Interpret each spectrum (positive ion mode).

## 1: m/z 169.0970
67.0541;6 = C5H7+,70.0651;8 = C4H8N+,81.0698;7 = C6H9+,83.0602;15 = C4H7N2+,94.0285;6 = C5H4NO+,95.0852;7 = C7H11+,109.0648;7 = C7H9O+,121.0758;13 = C7H9N2+,123.0551;7 = C6H7N2O+,125.0705;13 = C6H9N2O+,133.0759;96 = C8H9N2+,141.0545;8,151.0863;59 = C8H11N2O+,169.0967;100 = C8H13N2O2+ (precursor).
Assignment: Composition C8H13N2O2+; not identified further. RT 1.7 min.

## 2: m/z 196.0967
80.0492;7 = C5H6N+,89.0594;9 = C4H9O2+,96.0442;46 = C5H6NO+,108.0441;4 = C6H6NO+,119.0488;10 = C8H7O+,121.0281;13 = C7H5O2+,124.0753;11 = C7H10NO+,136.0757;27 = C8H10NO+,137.0594;12 = C8H9O2+,150.0545;6 = C8H8NO2+,150.0911;4 = C9H12NO+,168.1018;6 = C9H14NO2+,179.0696;8 = C10H11O3+,196.0965;100 = C10H14NO3+ (precursor).
Assignment: Composition C10H14NO3+; not identified further. RT 1.8 min.

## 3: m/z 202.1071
57.0701;17 = C4H9+,67.0542;16 = C5H7+,70.0649;14 = C4H8N+,72.0443;18 = C3H6NO+,85.0645;21 = C5H9O+,86.0964;14 = C5H12N+,88.0392;13 = C3H6NO2+,98.0234;16 = C4H4NO2+,122.0595;16 = C7H8NO+,124.0753;17 = C7H10NO+,138.0909;42 = C8H12NO+,142.0858;21 = C7H12NO2+,184.0967;30 = C9H14NO3+,202.1069;100 = C9H16NO4+ (precursor).
Assignment: Composition C9H16NO4+; not identified further. RT 1.9 min.

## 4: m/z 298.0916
126.0548;9 = C6H8NO2+,152.0559;8 = C4H10NO5+,166.0709;7 = C5H12NO5+,191.0334;7 = C10H7O4+,192.0287;78 = C9H6NO4+,192.1018;23 = C11H14NO2+,193.1041;7,218.0446;10 = C11H8NO4+,232.0600;16 = C12H10NO4+,244.0598;15 = C13H10NO4+,262.0706;36 = C13H12NO5+,280.0808;12 = C13H14NO6+,280.1137;6,298.0919;100 = C13H16NO7+ (precursor).
Assignment: Ion formula probably C13H16NO7+. RT 2.1 min.

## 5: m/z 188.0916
67.0541;7 = C5H7+,70.0650;4 = C4H8N+,71.0490;100 = C4H7O+,76.0391;18 = C2H6NO2+,85.0645;5 = C5H9O+,88.0210;5,100.0754;4 = C5H10NO+,113.0597;15 = C6H9O2+,114.0659;3,128.0707;4,131.0699;4,142.0859;12 = C7H12NO2+,170.0808;11 = C8H12NO3+,188.0921;13 = C8H14NO4+ (precursor).
Assignment: Composition C8H14NO4+; not identified further. Class: Carboxylic acids and derivatives. RT 2.1 min.
Candidates for C8H13NO4 [M+H]+, with the chance of each: CCCC(=O)CC(=O)NCC(=O)O (in silico) (0.08) | 2-[[2-(oxolan-2-yl)acetyl]amino]acetic acid, O=C(O)CNC(=O)CC1CCCO1 (0.07) | none of these (0.85)

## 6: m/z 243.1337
65.0810;7,83.0601;10,84.0442;100 = C4H6NO+,84.0807;15 = C5H10N+,85.0393;7,86.0963;91 = C5H12N+,105.0694;6,119.0851;10 = C9H11+,132.1017;34 = C6H14NO2+,138.0908;17 = C8H12NO+,165.0896;7,197.1284;39 = C10H17N2O2+,211.0457;7,243.1330;30 = C11H19N2O4+ (precursor).
Assignment: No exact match. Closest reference: Pyroglutamylvaline, CC(C)C(NC(=O)C1CCC(=O)N1)C(=O)O ([M+H]+ 229.1183), shifted by +14.0157 (+CH2). Likely C11H18N2O4, observed as [M+H]+. Suggests one more CH2 (methylated form or homolog). The formula is firmer than the structure. RT 2.2 min.

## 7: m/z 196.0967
59.0491;10 = C3H7O+,80.0490;5 = C5H6N+,89.0593;5 = C4H9O2+,96.0442;100 = C5H6NO+,119.0490;5 = C8H7O+,120.0440;5 = C7H6NO+,121.0478;4,136.0755;24 = C8H10NO+,137.0594;12 = C8H9O2+,149.9617;4,168.0653;4,168.1015;5 = C9H14NO2+,179.0702;6 = C10H11O3+,196.0962;89 = C10H14NO3+ (precursor).
Assignment: Composition C10H14NO3+; not identified further. RT 2.3 min.

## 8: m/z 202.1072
57.0699;18 = C4H9+,69.0699;14 = C5H9+,72.0442;30 = C3H6NO+,73.0283;22 = C3H5O2+,95.0492;15 = C6H7O+,96.0804;14 = C6H10N+,98.0235;33 = C4H4NO2+,100.0394;19 = C4H6NO2+,116.0341;30 = C4H6NO3+,124.0755;32 = C7H10NO+,142.0861;29 = C7H12NO2+,156.1382;24,184.0968;31 = C9H14NO3+,202.1068;100 = C9H16NO4+ (precursor).
Assignment: Composition C9H16NO4+; not identified further. Class: Organooxygen compounds. RT 2.3 min.

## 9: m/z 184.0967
67.0542;13 = C5H7+,68.0491;7 = C4H6N+,72.9370;8,95.0490;20 = C6H7O+,96.0809;13 = C6H10N+,114.0545;10 = C5H8NO2+,114.9658;8,124.0757;77 = C7H10NO+,138.0909;15 = C8H12NO+,142.0494;34 = C6H8NO3+,142.0862;10 = C7H12NO2+,166.0501;11,166.0858;23 = C9H12NO2+,184.0964;100 = C9H14NO3+ (precursor).
Assignment: Composition C9H14NO3+; not identified further. RT 2.3 min.

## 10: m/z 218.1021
56.0496;4 = C3H6N+,71.0490;20 = C4H7O+,72.0806;6 = C4H10N+,84.0442;87 = C4H6NO+,102.0548;37 = C4H8NO2+,130.0497;100 = C5H8NO3+,148.0601;53 = C5H10NO4+.
Assignment: Ion C9H16NO5+, likely [M+H]+ of C9H15NO5; structure open. Class: Carboxylic acids and derivatives. RT 2.3 min.
Candidates for C9H15NO5 [M+H]+, with the chance of each: 2-(butanoylamino)pentanedioic acid, CCCC(=O)NC(CCC(=O)O)C(=O)O (0.44) | none of these (0.56)

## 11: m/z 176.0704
55.9345;10,72.9367;3,76.0391;7 = C2H6NO2+,90.9475;6,103.0537;8 = C8H7+,125.0021;3,128.9503;9,130.0650;38 = C9H8N+,140.0485;5 = C10H6N+,146.9611;6,148.0754;4 = C9H10NO+,153.9560;4,158.0597;70 = C10H8NO+,176.0702;100 = C10H10NO2+ (precursor).
Assignment: Ion C10H10NO2+, likely [M+H]+ of C10H9NO2; structure open. Class: Quinolines and derivatives. RT 2.3 min.
Candidates for C10H9NO2 [M+H]+, with the chance of each: 7-hydroxy-4-methyl-1H-quinolin-2-one, Cc1cc(=O)[nH]c2cc(O)ccc12 (0.19) | 3-methyl-quinolin-2,8-diol, Cc1cc2cccc(O)c2nc1O (0.06) | none of these (0.75)

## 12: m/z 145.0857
53.0026;4,55.0182;4 = C3H3O+,55.0544;4,57.0336;46 = C3H5O+,62.9290;6,71.0490;100 = C4H7O+,85.0284;4,89.0597;28 = C4H9O2+,99.0442;4 = C5H7O2+,100.0752;5,100.1119;10,112.9082;4,121.9660;20,145.0856;63 = C7H13O3+ (precursor).
Assignment: Composition C7H13O3+; not identified further. RT 2.4 min.
Candidates, with the chance of each: 1-butyrylglycerol, CCCC(=O)OCC(O)CO as [M+H-H2O]+ (0.30) | [(2R)-oxiran-2-yl]methyl butanoate, CCCC(=O)OCC1CO1 as [M+H]+ (0.05) | none of these (0.65)

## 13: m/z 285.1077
84.0809;14 = C5H10N+,136.0755;22 = C8H10NO+,152.0701;14 = C8H10NO2+,161.0701;11 = C9H9N2O+,180.0653;85 = C9H10NO3+,180.1016;12 = C10H14NO2+,182.0811;15 = C9H12NO3+,204.0644;12 = C11H10NO3+,207.0755;21 = C10H11N2O3+,208.0605;100 = C10H10NO4+,222.0760;32 = C11H12NO4+,225.0861;59 = C10H13N2O4+,232.0601;41 = C12H10NO4+,250.0707;83 = C12H12NO5+.
Assignment: Composition C12H17N2O6+; not identified further. RT 2.5 min.

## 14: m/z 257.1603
55.0543;7 = C4H7+,70.0650;43 = C4H8N+,100.0756;13 = C5H10NO+,114.0550;6 = C5H8NO2+,116.0704;34 = C5H10NO2+,142.0973;8 = C6H12N3O+,151.1229;5 = C9H15N2+,160.1080;5 = C6H14N3O2+,197.1283;23 = C10H17N2O2+,198.1122;98 = C10H16NO3+,257.1604;100 = C11H21N4O3+ (precursor).
Assignment: Ion C11H21N4O3+, likely [M+H]+ of C11H20N4O3; structure open. Class: Carboxylic acids and derivatives. RT 2.6 min.
Candidates for C11H20N4O3 [M+H]+, with the chance of each: N=C(N)NCCCCC(=O)N1CCCC1C(=O)O (in silico) (0.20) | none of these (0.80)

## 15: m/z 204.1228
69.0698;59 = C5H9+,72.0442;14 = C3H6NO+,84.0442;14 = C4H6NO+,86.0962;35 = C5H12N+,90.0550;24 = C3H8NO2+,100.0390;100 = C4H6NO2+,101.0232;18 = C4H5O3+,118.0497;8 = C4H8NO3+,126.0546;15 = C6H8NO2+,130.0497;15 = C5H8NO3+,138.0548;9 = C7H8NO2+,168.1012;20 = C9H14NO2+,186.1120;83 = C9H16NO3+,204.1223;19 = C9H18NO4+ (precursor).
Assignment: Composition C9H18NO4+; not identified further. Class: Fatty Acyls. RT 2.7 min.

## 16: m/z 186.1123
69.0698;67 = C5H9+,72.0442;13 = C3H6NO+,83.0851;18 = C6H11+,84.0438;16 = C4H6NO+,100.0390;85 = C4H6NO2+,101.0231;32 = C4H5O3+,113.9635;16,118.0500;11 = C4H8NO3+,126.0548;18 = C6H8NO2+,130.0496;21 = C5H8NO3+,138.0546;11 = C7H8NO2+,144.0651;12 = C6H10NO3+,168.1016;30 = C9H14NO2+,186.1123;100 = C9H16NO3+ (precursor).
Assignment: Composition C9H16NO3+; not identified further. RT 2.7 min.

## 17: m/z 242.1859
83.0600;7 = C4H7N2+,84.0807;40 = C5H10N+,85.0394;15 = C3H5N2O+,86.0962;35 = C5H12N+,112.0754;14 = C6H10NO+,113.1072;24 = C6H13N2+,124.0392;9 = C6H6NO2+,141.1020;29 = C7H13N2O+,152.1428;11 = C10H18N+,178.0853;7,197.1646;27 = C11H21N2O+,224.0917;8,225.1592;91 = C12H21N2O2+,242.1861;100 = C12H24N3O2+ (precursor).
Assignment: Ion C12H24N3O2+, likely [M+H]+ of C12H23N3O2; structure open. RT 2.8 min.
Candidates for C12H23N3O2 [M+H]+, with the chance of each: 3-(4-aminobutyl)-6-(2-methylpropyl)piperazine-2,5-dione, CC(C)CC1NC(=O)C(CCCCN)NC1=O (0.34) | 3-(4-aminobutyl)-6-[(2S)-butan-2-yl]piperazine-2,5-dione, CCC(C)C1NC(=O)C(CCCCN)NC1=O (in silico) (0.12) | none of these (0.54)

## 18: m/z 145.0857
53.0024;3,57.0336;41 = C3H5O+,62.9291;5,71.0490;100 = C4H7O+,85.0283;4,89.0595;26 = C4H9O2+,100.0759;3,100.1119;6,121.9660;13,145.0857;71 = C7H13O3+ (precursor).
Assignment: Composition C7H13O3+; not identified further. RT 2.8 min.
Candidates, with the chance of each: 1-butyrylglycerol, CCCC(=O)OCC(O)CO as [M+H-H2O]+ (0.30) | [(2R)-oxiran-2-yl]methyl butanoate, CCCC(=O)OCC1CO1 as [M+H]+ (0.05) | none of these (0.65)

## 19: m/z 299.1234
87.0439;74 = C4H7O2+,98.9839;16,145.0856;28 = C7H13O3+,148.0754;15 = C9H10NO+,155.0099;38,160.0755;16 = C10H10NO+,178.0859;37 = C10H12NO2+,194.0806;62 = C10H12NO3+,221.0916;39 = C11H13N2O3+,222.0757;82 = C11H12NO4+,236.0909;31 = C12H14NO4+,239.1019;46 = C11H15N2O4+,246.0757;34 = C13H12NO4+,264.0857;100 = C13H14NO5+.
Assignment: Composition C13H19N2O6+; not identified further. RT 2.9 min.

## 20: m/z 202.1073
69.0334;3 = C4H5O+,70.0650;100 = C4H8N+,87.0438;11 = C4H7O2+,112.0755;5 = C6H10NO+,114.0548;37 = C5H8NO2+,116.0704;76 = C5H10NO2+,138.0911;21 = C8H12NO+,142.0863;3 = C7H12NO2+,156.1016;21 = C8H14NO2+,156.1378;6,184.0965;20 = C9H14NO3+,202.1069;39 = C9H16NO4+ (precursor).
Assignment: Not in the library, but it fragments like 3-hydroxypentanoyl proline (CCC(O)CC(=O)N1CCCC1C(=O)O) offset by -14.0157 = -CH2. Likely C9H15NO4, observed as [M+H]+. Most simply one CH2 fewer (demethylated form or lower homolog), position undetermined. The link is tentative. RT 2.9 min.

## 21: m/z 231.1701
55.0544;8 = C4H7+,69.0698;7,72.0806;100 = C4H10N+,79.0541;3,86.0962;65 = C5H12N+,114.0912;10,118.0858;3,132.1016;7 = C6H14NO2+,214.1440;3,231.1698;16 = C11H23N2O3+ (precursor).
Assignment: [M+H]+ of ValylIsoleucine (C11H22N2O3); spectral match. CCC(C)C(NC(=O)C(N)C(C)C)C(=O)O Isomers are not excluded. Belongs to Organic acids and derivatives > Carboxylic acids and derivatives. RT 3.0 min.

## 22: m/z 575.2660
69.0698;5 = C5H9+,72.0807;5 = C4H10N+,84.0443;21 = C4H6NO+,84.0805;4 = C5H10N+,86.0962;100 = C5H12N+,101.0707;5 = C4H9N2O+,102.0548;11 = C4H8NO2+,129.0655;5 = C5H9N2O2+,187.0715;6,241.0819;4,242.1481;10,243.1335;5 = C11H19N2O4+,316.1140;5 = C12H18N3O7+,334.1244;5 = C12H20N3O8+.
Assignment: Ion C23H39N6O11+, likely [M+H]+ of C23H38N6O11; structure open. Class: Polypeptides. RT 3.0 min.

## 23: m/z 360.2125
55.0543;7 = C4H7+,56.0496;4 = C3H6N+,70.0650;11 = C4H8N+,72.0806;100 = C4H10N+,84.0806;46 = C5H10N+,85.0840;6,86.0962;88 = C5H12N+,129.1019;25 = C6H13N2O+,130.0497;4,130.1049;5,148.0605;14 = C5H10NO4+,185.1645;50 = C10H21N2O+,213.1595;38 = C11H21N2O2+,261.1435;10 = C11H21N2O5+.
Assignment: Ion C16H30N3O6+, likely [M+H]+ of C16H29N3O6; structure open. Class: Polypeptides. RT 3.0 min.
Candidates for C16H29N3O6 [M+H]+, with the chance of each: Ile-Val-Glu, CCC(C)C(N)C(=O)NC(C(=O)NC(CCC(=O)O)C(=O)O)C(C)C (0.48) | Leu-Val-Glu, CC(C)CC(N)C(=O)NC(C(=O)NC(CCC(=O)O)C(=O)O)C(C)C (0.06) | Val-Ile-Glu, CCC(C)C(NC(=O)C(N)C(C)C)C(=O)NC(CCC(=O)O)C(=O)O (0.04) | none of these (0.42)

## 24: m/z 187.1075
55.0180;6 = C3H3O+,55.0544;7 = C4H7+,55.9346;15,81.0697;24 = C6H9+,83.0853;14 = C6H11+,85.0645;6 = C5H9O+,88.0213;9,90.9475;8,98.0963;17 = C6H12N+,119.9749;7,126.0912;34 = C7H12NO+,169.0968;100 = C8H13N2O2+,181.9506;7,187.1073;14 = C8H15N2O3+ (precursor).
Assignment: Ion C8H15N2O3+, likely [M+H]+ of C8H14N2O3; structure open. RT 3.0 min.
Candidates for C8H14N2O3 [M+H]+, with the chance of each: 4-(5-methyl-2-oxoimidazolidin-4-yl)butanoic acid, CC1NC(=O)NC1CCCC(=O)O (0.35) | 5-(2-oxoimidazolidin-4-yl)pentanoic acid, O=C(O)CCCCC1CNC(=O)N1 (0.04) | none of these (0.61)

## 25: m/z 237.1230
81.0705;4 = C6H9+,83.0484;4 = C5H7O+,84.0807;9 = C5H10N+,120.0806;100 = C8H10N+,149.0598;7 = C9H9O2+,166.0860;70 = C9H12NO2+,191.1174;6 = C11H15N2O+,237.1228;10 = C12H17N2O3+ (precursor).
Assignment: Ion C12H17N2O3+, likely [M+H]+ of C12H16N2O3; structure open. Class: Carboxylic acids and derivatives. RT 3.1 min.
Candidates for C12H16N2O3 [M+H]+, with the chance of each: Ala-phe, CC(N)C(=O)NC(Cc1ccccc1)C(=O)O (0.30) | none of these (0.70)

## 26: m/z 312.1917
70.0650;100 = C4H8N+,84.0805;24 = C5H10N+,85.0840;6,86.0963;4 = C5H12N+,116.0705;14 = C5H10NO2+,124.0755;8 = C7H10NO+,125.0469;5,140.0706;14 = C7H10NO2+,152.0704;4,169.1327;5 = C9H17N2O+,197.1280;7 = C10H17N2O2+,213.1232;37 = C10H17N2O3+,295.1281;14,312.1917;9 = C15H26N3O4+ (precursor).
Assignment: Ion C15H26N3O4+, likely [M+H]+ of C15H25N3O4; structure open. RT 3.1 min.
Candidates for C15H25N3O4 [M+H]+, with the chance of each: NCCCCC(=O)N1CCCC1C(=O)N1CCCC1C(=O)O (in silico) (0.16) | Val-pro-pro, CC(C)C(N)C(=O)N1CCCC1C(=O)N1CCCC1C(=O)O (0.08) | none of these (0.76)

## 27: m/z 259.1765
55.0545;15 = C4H7+,72.0807;38 = C4H10N+,82.0650;7 = C5H8N+,84.0806;73 = C5H10N+,91.0617;6,100.0756;24 = C5H10NO+,118.0858;6 = C5H12NO2+,130.0860;29 = C6H12NO2+,154.1225;52 = C9H16NO+,160.1078;48 = C6H14N3O2+,196.1694;10,199.1437;6 = C10H19N2O2+,200.1276;52 = C10H18NO3+,259.1757;100 = C11H23N4O3+ (precursor).
Assignment: Ion C11H23N4O3+, likely [M+H]+ of C11H22N4O3; structure open. Class: Carboxylic acids and derivatives. RT 3.1 min.
Candidates for C11H22N4O3 [M+H]+, with the chance of each: CC(C)C(NC(=O)CCCCNC(=N)N)C(=O)O (in silico) (0.18) | 5-[5-(diaminomethylideneamino)pentanoylamino]pentanoic acid, NC(N)=NCCCCC(=O)NCCCCC(=O)O (0.04) | none of these (0.78)

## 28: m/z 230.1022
69.0698;8 = C5H9+,70.0650;40 = C4H8N+,71.0683;4,86.0962;80 = C5H12N+,87.0440;4 = C4H7O2+,87.0996;14,116.0704;100 = C5H10NO2+,117.0738;17,184.0964;17 = C9H14NO3+,212.0913;16 = C10H14NO4+,230.1014;3 = C10H16NO5+ (precursor).
Assignment: Ion C10H16NO5+, likely [M+H]+ of C10H15NO5; structure open. Class: Carboxylic acids and derivatives. RT 3.2 min.
Candidates for C10H15NO5 [M+H]+, with the chance of each: 1-(4-carboxybutanoyl)pyrrolidine-2-carboxylic acid, O=C(O)CCCC(=O)N1CCCC1C(=O)O (0.16) | CC(CC(=O)O)C(=O)N1CCCC1C(=O)O (0.16) | 1-[(3R)-3-carboxybutanoyl]pyrrolidine-2-carboxylic acid, CC(CC(=O)N1CCCC1C(=O)O)C(=O)O (0.16) | none of these (0.52)

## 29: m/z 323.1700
58.0653;13 = C3H8N+,60.0558;32,70.0650;13 = C4H8N+,84.0803;11 = C5H10N+,86.0960;6 = C5H12N+,91.0615;7,105.0703;6 = C8H9+,111.0434;7 = C6H7O2+,120.0444;12 = C7H6NO+,127.0862;6 = C6H11N2O+,141.0659;11 = C6H9N2O2+,232.1092;6,260.1022;27 = C13H14N3O3+,278.1128;100 = C13H16N3O4+.
Assignment: Composition C15H23N4O4+; not identified further. RT 3.2 min.

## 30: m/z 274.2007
70.0650;11 = C4H8N+,72.0807;5 = C4H10N+,86.0962;16 = C5H12N+,93.0695;6 = C7H9+,115.0864;9,121.0282;7 = C7H5O2+,132.1016;9 = C6H14NO2+,143.0814;6,194.1906;8 = C13H24N+,196.1696;24 = C12H22NO+,220.1690;6 = C14H22NO+,238.1795;7 = C14H24NO2+,256.1905;27 = C14H26NO3+,274.2006;100 = C14H28NO4+ (precursor).
Assignment: Ion C14H28NO4+, likely [M+H]+ of C14H27NO4; structure open. RT 3.2 min.

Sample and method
Organism: Mus musculus
Instrument: Q Exactive
This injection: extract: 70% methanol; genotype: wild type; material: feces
Title: BAAT knockout mouse metabolome
